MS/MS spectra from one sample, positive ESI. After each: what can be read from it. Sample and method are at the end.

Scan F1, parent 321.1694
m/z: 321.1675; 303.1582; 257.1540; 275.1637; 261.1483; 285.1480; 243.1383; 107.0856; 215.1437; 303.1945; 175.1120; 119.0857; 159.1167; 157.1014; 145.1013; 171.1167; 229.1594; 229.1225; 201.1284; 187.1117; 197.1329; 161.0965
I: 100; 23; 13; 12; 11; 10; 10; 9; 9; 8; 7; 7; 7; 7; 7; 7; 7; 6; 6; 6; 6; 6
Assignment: No confident match or formula. Eluted at 446 s.

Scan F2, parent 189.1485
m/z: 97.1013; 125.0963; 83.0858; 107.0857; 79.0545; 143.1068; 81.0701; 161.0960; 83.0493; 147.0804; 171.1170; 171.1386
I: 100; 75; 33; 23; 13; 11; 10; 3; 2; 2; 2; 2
annotation: C7H13+ loss of C3H8O3; C8H13O+ loss of C2H8O2; C6H11+; C8H11+ loss of C2H10O3; C6H7+; C8H15O2+ loss of C2H6O; C6H9+; -; -; -; -; -
Assignment: C10H21O3+; most likely C10H20O3 as [M+H]+. No structure assigned. Eluted at 437 s.

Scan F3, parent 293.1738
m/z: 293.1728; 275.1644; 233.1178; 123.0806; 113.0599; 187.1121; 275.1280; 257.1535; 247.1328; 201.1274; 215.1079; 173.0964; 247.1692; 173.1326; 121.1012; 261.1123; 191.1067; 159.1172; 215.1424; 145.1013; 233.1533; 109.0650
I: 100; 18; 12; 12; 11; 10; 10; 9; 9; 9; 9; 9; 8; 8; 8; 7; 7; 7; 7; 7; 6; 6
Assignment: No annotation. Eluted at 456 s.

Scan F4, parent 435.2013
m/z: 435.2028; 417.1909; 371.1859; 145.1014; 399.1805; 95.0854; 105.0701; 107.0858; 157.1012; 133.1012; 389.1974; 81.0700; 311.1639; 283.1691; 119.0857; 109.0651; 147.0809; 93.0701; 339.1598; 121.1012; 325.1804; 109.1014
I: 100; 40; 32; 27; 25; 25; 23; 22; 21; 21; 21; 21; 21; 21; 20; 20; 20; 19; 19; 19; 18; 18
annotation: C23H31O8+ precursor; C23H29O7+ loss of H2O; C22H27O5+ loss of CH2O2 + H2O; C11H13+; C23H27O6+ loss of 2 H2O; C7H11+; C8H9+; C8H11+; C12H13+; C10H13+; C22H29O6+ loss of CH2O2; C6H9+; C20H23O3+; C19H23O2+; C9H11+; C7H9O+; C10H11O+; C7H9+; C21H23O4+ loss of C2H8O4; C9H13+; C21H25O3+; C8H13+
Assignment: Ion formula C23H31O8+; adduct and structure open. Eluted at 439 s.

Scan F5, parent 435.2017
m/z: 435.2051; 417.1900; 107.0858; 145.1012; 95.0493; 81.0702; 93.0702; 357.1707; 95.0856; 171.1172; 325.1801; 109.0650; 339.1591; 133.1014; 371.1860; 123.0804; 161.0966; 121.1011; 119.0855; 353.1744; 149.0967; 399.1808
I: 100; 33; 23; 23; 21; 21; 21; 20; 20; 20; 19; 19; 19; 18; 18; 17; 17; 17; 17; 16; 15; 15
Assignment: No confident match or formula. Eluted at 450 s.

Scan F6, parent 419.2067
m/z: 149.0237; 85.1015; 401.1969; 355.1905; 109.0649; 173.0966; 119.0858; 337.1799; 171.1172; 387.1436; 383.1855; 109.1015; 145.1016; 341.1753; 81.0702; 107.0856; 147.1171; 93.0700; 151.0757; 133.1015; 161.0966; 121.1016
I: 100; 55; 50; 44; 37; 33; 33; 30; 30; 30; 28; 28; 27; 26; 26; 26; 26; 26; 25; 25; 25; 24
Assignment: Not annotated. Eluted at 460 s.

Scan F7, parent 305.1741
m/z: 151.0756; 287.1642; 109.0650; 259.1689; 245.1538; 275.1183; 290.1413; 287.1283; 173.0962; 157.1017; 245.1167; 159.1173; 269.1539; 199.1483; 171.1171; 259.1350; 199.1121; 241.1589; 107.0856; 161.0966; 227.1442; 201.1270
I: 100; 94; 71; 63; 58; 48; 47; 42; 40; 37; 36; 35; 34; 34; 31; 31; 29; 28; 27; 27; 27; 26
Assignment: Unknown. Eluted at 438 s.

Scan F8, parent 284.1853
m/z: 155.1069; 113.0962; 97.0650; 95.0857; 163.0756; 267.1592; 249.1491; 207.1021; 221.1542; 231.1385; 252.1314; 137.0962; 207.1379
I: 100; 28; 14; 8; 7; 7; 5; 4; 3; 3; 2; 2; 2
annotation: C9H15O2+; C7H13O+; C6H9O+; C7H11+; -; C15H23O4+ loss of NH3; C15H21O3+ loss of H2O + NH3; -; -; -; -; -; -
Assignment: Ion formula C15H26NO4+; adduct and structure open. Eluted at 455 s.

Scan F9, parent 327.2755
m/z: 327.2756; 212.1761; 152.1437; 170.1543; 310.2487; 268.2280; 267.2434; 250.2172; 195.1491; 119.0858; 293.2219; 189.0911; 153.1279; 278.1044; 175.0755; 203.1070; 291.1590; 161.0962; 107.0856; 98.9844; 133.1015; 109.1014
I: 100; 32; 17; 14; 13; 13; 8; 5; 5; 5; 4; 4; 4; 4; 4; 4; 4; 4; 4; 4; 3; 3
annotation: C17H35N4O2+ precursor; C11H22N3O+; C10H18N+; C10H20NO+; C17H32N3O2+ loss of NH3; C16H30NO2+ loss of CH5N3; C16H31N2O+ loss of CH4N2O; C16H28NO+ loss of CH7N3O; C11H19N2O+; C9H11+; -; -; C10H17O+; -; C11H11O2+; -; -; C11H13O+; C8H11+; -; C10H13+; C8H13+
Assignment: C17H35N4O2+; most likely C17H34N4O2 as [M+H]+. No structure assigned. Eluted at 426 s.

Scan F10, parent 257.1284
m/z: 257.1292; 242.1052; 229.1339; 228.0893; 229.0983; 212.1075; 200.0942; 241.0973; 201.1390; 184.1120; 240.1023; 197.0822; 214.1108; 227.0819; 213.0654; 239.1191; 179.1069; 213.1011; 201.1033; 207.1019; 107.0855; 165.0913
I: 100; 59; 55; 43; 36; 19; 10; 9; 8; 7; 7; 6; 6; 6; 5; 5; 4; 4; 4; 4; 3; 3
annotation: C15H17N2O2+ precursor; C14H14N2O2+•; C14H17N2O+ loss of CO; C13H12N2O2+•; C13H13N2O2+ loss of C2H4; C14H14NO+ loss of CH3NO; C12H12N2O+•; C14H13N2O2+ loss of CH4; C13H17N2+ loss of C2O2; C13H14N+ loss of C2H3NO2; C15H14NO2+ loss of NH3; -; -; C13H11N2O2+ loss of C2H6; C12H9N2O2+ loss of C3H8; C15H15N2O+ loss of H2O; C11H15O2+ loss of C4H2N2; -; C12H13N2O+ loss of C3H4O; -; C8H11+; C10H13O2+ loss of C5H4N2
Assignment: Ion formula C15H17N2O2+; adduct and structure open. Eluted at 442 s.

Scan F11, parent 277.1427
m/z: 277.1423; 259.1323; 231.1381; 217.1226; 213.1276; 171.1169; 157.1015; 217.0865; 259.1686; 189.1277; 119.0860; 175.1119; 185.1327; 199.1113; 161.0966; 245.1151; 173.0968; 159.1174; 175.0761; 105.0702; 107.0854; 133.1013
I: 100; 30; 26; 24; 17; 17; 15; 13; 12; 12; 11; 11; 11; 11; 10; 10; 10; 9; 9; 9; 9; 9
annotation: C16H21O4+ precursor; C16H19O3+ loss of H2O; C15H19O2+ loss of CH2O2; C14H17O2+ loss of C2H4O2; C15H17O+ loss of CH2O2 + H2O; C13H15+; C12H13+; C13H13O3+ loss of C3H8O; -; C13H17O+ loss of C3H4O3; C9H11+; C12H15O+; C14H17+ loss of C2H4O4; C14H15O+ loss of C2H6O3; C11H13O+; -; C12H13O+; C12H15+; C11H11O2+; C8H9+; C8H11+; C10H13+
Assignment: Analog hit: Damsin | C=C1C(=O)OC2C1CCC(C)C1CCC(=O)C12C | [M+H]+ | delta +27.9949 | +CO. (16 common, 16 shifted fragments) Ion C16H21O4+, neutral C16H20O4. The scaffold is a hypothesis. Eluted at 444 s.

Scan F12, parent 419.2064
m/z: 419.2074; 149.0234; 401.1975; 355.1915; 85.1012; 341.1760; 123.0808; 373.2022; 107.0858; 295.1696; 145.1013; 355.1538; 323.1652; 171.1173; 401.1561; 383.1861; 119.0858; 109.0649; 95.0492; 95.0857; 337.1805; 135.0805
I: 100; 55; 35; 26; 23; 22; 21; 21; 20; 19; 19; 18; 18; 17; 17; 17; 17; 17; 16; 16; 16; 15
annotation: C23H31O7+ precursor; C8H5O3+; C23H29O6+ loss of H2O; C22H27O4+ loss of CH2O2 + H2O; C6H13+; C21H25O4+ loss of C2H6O3; C8H11O+; C22H29O5+ loss of CH2O2; C8H11+; C20H23O2+; C11H13+; C21H23O5+ loss of C2H8O2; C21H23O3+ loss of C2H8O4; C13H15+; -; C23H27O5+ loss of 2 H2O; C9H11+; C7H9O+; C6H7O+; C7H11+; C22H25O3+ loss of CH6O4; C9H11O+
Assignment: Ion formula C23H31O7+; adduct and structure open. Eluted at 436 s.

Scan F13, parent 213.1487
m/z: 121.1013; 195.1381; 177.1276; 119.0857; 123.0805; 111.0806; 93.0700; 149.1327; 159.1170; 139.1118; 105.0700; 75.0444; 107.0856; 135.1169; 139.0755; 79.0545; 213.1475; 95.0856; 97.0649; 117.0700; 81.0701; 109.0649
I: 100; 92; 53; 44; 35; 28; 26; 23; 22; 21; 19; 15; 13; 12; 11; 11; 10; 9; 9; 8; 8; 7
annotation: C9H13+ loss of C3H8O3; C12H19O2+ loss of H2O; C12H17O+ loss of 2 H2O; C9H11+ loss of C3H10O3; C8H11O+ loss of C4H10O2; C7H11O+; C7H9+; -; -; C9H15O+ loss of C3H6O2; C8H9+; -; C8H11+; C10H15+ loss of C2H6O3; C8H11O2+ loss of C4H10O; C6H7+; C12H21O3+ precursor; C7H11+; C6H9O+; C9H9+ loss of C3H12O3; C6H9+; C7H9O+
Assignment: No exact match. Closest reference: a known compound, CC(C)(O)C1CC=C(CCO)C(O)C1 ([M+H-H2O]+ 183.1380), shifted by +30.0106 (+CH2O). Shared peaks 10, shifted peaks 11. That gives C12H21O3+. The scaffold is a hypothesis. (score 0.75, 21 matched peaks). Eluted at 441 s.

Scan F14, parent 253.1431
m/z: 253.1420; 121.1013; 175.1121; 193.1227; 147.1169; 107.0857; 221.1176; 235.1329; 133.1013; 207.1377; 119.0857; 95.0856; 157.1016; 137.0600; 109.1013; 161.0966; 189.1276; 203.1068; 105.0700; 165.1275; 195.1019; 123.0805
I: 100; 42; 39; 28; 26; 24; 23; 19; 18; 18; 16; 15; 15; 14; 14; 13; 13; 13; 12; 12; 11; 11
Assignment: No annotation. Eluted at 457 s.

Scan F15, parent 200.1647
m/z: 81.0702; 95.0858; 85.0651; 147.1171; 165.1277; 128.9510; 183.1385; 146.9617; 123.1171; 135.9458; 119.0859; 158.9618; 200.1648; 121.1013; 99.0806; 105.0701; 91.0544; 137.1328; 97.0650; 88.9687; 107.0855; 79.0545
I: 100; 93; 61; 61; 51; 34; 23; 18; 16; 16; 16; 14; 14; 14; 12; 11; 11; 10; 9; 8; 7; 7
annotation: C6H9+; C7H11+; C5H9O+; C11H15+ loss of 2 H2O + NH3; C11H17O+ loss of H2O + NH3; -; C11H19O2+ loss of NH3; -; C9H15+ loss of C2H7NO2; -; C9H11+ loss of C2H11NO2; -; C11H22NO2+ precursor; C9H13+ loss of C2H9NO2; C6H11O+; C8H9+ loss of C3H13NO2; C7H7+; C10H17+ loss of CH5NO2; C6H9O+; -; C8H11+ loss of C3H11NO2; C6H7+
Assignment: Ion formula C11H22NO2+; adduct and structure open. Eluted at 464 s.

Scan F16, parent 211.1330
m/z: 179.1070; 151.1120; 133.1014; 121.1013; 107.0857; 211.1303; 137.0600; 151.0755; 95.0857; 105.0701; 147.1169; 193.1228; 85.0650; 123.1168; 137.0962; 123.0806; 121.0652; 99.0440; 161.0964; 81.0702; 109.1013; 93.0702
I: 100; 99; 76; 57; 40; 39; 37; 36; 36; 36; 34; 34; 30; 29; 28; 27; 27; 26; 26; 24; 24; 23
annotation: C11H15O2+ loss of CH4O; C10H15O+ loss of C2H4O2; C10H13+ loss of C2H6O3; C9H13+ loss of C3H6O3; C8H11+; -; C8H9O2+ loss of C4H10O; C9H11O2+ loss of C3H8O; C7H11+; C8H9+; C11H15+ loss of CH2O2 + H2O; C12H17O2+ loss of H2O; C5H9O+; C9H15+ loss of C3H4O3; C9H13O+ loss of C3H6O2; C8H11O+ loss of C4H8O2; -; -; C11H13O+ loss of CH6O2; C6H9+; C8H13+; C7H9+
Assignment: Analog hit: Methyl jasmonate | CCC=CCC1C(=O)CCC1CC(=O)OC | [M+H]+ | delta -14.0157 | -CH2. 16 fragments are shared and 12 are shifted. Ion C12H19O3+, neutral C12H18O3. The link is tentative. Eluted at 449 s.

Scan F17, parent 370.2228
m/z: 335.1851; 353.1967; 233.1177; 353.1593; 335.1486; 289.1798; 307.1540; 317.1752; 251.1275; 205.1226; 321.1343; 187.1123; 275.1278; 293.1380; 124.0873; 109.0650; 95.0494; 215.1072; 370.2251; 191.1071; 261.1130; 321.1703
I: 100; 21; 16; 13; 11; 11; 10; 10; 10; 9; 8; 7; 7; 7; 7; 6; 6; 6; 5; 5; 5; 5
annotation: C19H27O5+ loss of H2O + NH3; C19H29O6+ loss of NH3; -; -; -; C18H25O3+ loss of CH7NO3; C17H23O5+ loss of C2H9NO; C19H25O4+ loss of 2 H2O + NH3; C14H19O4+; C13H17O2+; -; C13H15O+; C16H19O4+ loss of C3H13NO2; C16H21O5+ loss of C3H11NO; -; C7H9O+; C6H7O+; -; C19H32NO6+ precursor; C12H15O2+; -; C18H25O5+ loss of CH7NO
Assignment: C19H32NO6+; most likely C19H28O6 as [M+NH4]+. No structure assigned. Eluted at 449 s.

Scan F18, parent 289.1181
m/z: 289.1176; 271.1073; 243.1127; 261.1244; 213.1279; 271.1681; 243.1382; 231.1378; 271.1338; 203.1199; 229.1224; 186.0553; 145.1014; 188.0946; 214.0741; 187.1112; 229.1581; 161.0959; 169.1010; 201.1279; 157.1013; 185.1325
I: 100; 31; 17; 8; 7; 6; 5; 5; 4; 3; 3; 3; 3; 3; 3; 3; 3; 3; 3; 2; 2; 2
annotation: C15H17N2O4+ precursor; C15H15N2O3+ loss of H2O; C14H15N2O2+ loss of CH2O2; C14H17N2O3+ loss of CO; -; -; -; -; -; -; -; C11H8NO2+; C11H13+; C11H12N2O+•; -; C13H15O+; -; C11H13O+; C13H13+; C14H17O+ loss of CN2O3; C12H13+; C14H17+
Assignment: C15H17N2O4+; most likely C15H16N2O4 as [M+H]+. No structure assigned. Eluted at 461 s.

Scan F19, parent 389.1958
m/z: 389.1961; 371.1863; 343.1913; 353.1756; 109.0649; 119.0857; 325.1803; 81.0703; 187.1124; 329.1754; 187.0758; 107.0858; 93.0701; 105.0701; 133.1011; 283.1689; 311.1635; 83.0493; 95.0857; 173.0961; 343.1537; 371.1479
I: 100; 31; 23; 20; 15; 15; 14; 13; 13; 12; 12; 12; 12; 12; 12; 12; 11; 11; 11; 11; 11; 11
annotation: C22H29O6+ precursor; C22H27O5+ loss of H2O; C21H27O4+ loss of CH2O2; C22H25O4+ loss of 2 H2O; C7H9O+; C9H11+; C21H25O3+ loss of CH2O2 + H2O; C6H9+; C13H15O+; C20H25O4+ loss of C2H4O2; C12H11O2+; C8H11+; C7H9+; C8H9+; C10H13+; C19H23O2+; C20H23O3+ loss of C2H6O3; C5H7O+; C7H11+; C12H13O+; C20H23O5+ loss of C2H6O; -
Assignment: Ion formula C22H29O6+; adduct and structure open. Eluted at 450 s.

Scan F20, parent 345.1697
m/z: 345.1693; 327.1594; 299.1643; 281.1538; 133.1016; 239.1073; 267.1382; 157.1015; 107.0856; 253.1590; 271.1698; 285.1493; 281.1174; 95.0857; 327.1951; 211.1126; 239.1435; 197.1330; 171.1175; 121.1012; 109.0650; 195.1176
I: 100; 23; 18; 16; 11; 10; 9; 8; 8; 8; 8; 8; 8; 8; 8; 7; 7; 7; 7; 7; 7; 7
annotation: C20H25O5+ precursor; C20H23O4+ loss of H2O; C19H23O3+ loss of CH2O2; C19H21O2+ loss of CH2O2 + H2O; C10H13+; C16H15O2+; C18H19O2+ loss of C2H6O3; C12H13+; C8H11+; C18H21O+ loss of C2H4O4; C18H23O2+ loss of C2H2O3; C18H21O3+ loss of C2H4O2; C18H17O3+ loss of C2H8O2; C7H11+; -; C15H15O+; C17H19O+; C15H17+; C13H15+; C9H13+; C7H9O+; C15H15+
Assignment: Ion formula C20H25O5+; adduct and structure open. Eluted at 461 s.

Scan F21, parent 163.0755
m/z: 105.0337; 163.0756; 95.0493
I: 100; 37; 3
annotation: C7H5O+ loss of C3H6O; C10H11O2+ precursor; -
Assignment: Ion formula C10H11O2+; adduct and structure open. Eluted at 444 s.

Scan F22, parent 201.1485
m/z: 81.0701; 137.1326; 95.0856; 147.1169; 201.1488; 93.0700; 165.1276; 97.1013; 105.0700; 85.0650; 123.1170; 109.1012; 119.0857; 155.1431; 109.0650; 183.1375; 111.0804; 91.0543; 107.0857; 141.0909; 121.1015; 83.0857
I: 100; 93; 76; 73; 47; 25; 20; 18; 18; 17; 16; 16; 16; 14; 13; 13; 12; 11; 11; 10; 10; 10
annotation: C6H9+; C10H17+ loss of CH2O2 + H2O; C7H11+; C11H15+ loss of 3 H2O; C11H21O3+ precursor; C7H9+; C11H17O+ loss of 2 H2O; -; C8H9+ loss of C3H12O3; C5H9O+; C9H15+ loss of C2H6O3; C8H13+ loss of C3H8O3; C9H11+ loss of C2H10O3; C10H19O+ loss of CH2O2; C7H9O+ loss of C4H12O2; C11H19O2+ loss of H2O; -; C7H7+; C8H11+ loss of C3H10O3; C8H13O2+ loss of C3H8O; C9H13+ loss of C2H8O3; C6H11+
Assignment: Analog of FA 12:2;O2; mass difference -27.9949, -CO. 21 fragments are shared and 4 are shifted. That gives C11H20O3 ([M+H]+). The scaffold is a hypothesis. Eluted at 451 s.

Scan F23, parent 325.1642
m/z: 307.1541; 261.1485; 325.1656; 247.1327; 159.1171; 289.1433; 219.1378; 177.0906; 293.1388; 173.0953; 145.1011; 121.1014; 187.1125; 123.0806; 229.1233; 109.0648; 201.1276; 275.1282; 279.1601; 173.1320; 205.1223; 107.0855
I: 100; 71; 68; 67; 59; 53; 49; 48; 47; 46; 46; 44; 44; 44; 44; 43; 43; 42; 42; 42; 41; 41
annotation: C17H23O5+ loss of H2O; C16H21O3+ loss of CH2O2 + H2O; C17H25O6+ precursor; C15H19O3+ loss of C2H6O3; C12H15+; C17H21O4+ loss of 2 H2O; C14H19O2+; C11H13O2+; C16H21O5+ loss of CH4O; -; C11H13+; C9H13+; C13H15O+; C8H11O+; C15H17O2+ loss of C2H8O4; C7H9O+; C14H17O+; C16H19O4+ loss of CH6O2; C16H23O4+ loss of CH2O2; C13H17+; C13H17O2+; C8H11+
Assignment: C17H25O6+; most likely C17H24O6 as [M+H]+. No structure assigned. Eluted at 427 s.

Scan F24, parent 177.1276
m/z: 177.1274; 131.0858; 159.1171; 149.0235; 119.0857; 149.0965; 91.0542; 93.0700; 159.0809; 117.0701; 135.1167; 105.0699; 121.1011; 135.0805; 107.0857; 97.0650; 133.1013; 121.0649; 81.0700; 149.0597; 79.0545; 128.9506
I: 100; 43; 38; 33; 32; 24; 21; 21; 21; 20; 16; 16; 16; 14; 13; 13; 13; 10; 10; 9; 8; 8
annotation: C12H17O+ precursor; C10H11+ loss of C2H6O; C12H15+ loss of H2O; -; C9H11+ loss of C3H6O; C10H13O+ loss of C2H4; C7H7+ loss of C5H10O; C7H9+ loss of C5H8O; -; C9H9+ loss of C3H8O; C10H15+ loss of C2H2O; C8H9+ loss of C4H8O; C9H13+ loss of C3H4O; C9H11O+ loss of C3H6; C8H11+ loss of C4H6O; C6H9O+ loss of C6H8; C10H13+ loss of C2H4O; C8H9O+ loss of C4H8; C6H9+ loss of C6H8O; -; C6H7+ loss of C6H10O; -
Assignment: Ion formula C12H17O+; adduct and structure open. Eluted at 432 s.

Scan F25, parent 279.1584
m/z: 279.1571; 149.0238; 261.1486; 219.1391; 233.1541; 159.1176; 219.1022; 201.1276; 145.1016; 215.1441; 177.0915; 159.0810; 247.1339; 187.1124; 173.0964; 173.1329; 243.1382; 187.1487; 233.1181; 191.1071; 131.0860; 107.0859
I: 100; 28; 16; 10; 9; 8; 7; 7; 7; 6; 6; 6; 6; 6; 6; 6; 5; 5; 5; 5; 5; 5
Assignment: No annotation. Eluted at 464 s.

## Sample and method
Source given for the study: environmental samples
Acquired on: Q-Exactive
Preparation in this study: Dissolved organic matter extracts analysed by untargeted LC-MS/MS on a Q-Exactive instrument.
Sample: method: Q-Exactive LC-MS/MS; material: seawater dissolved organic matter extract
Study: DOM Scripps Pier - 02162016
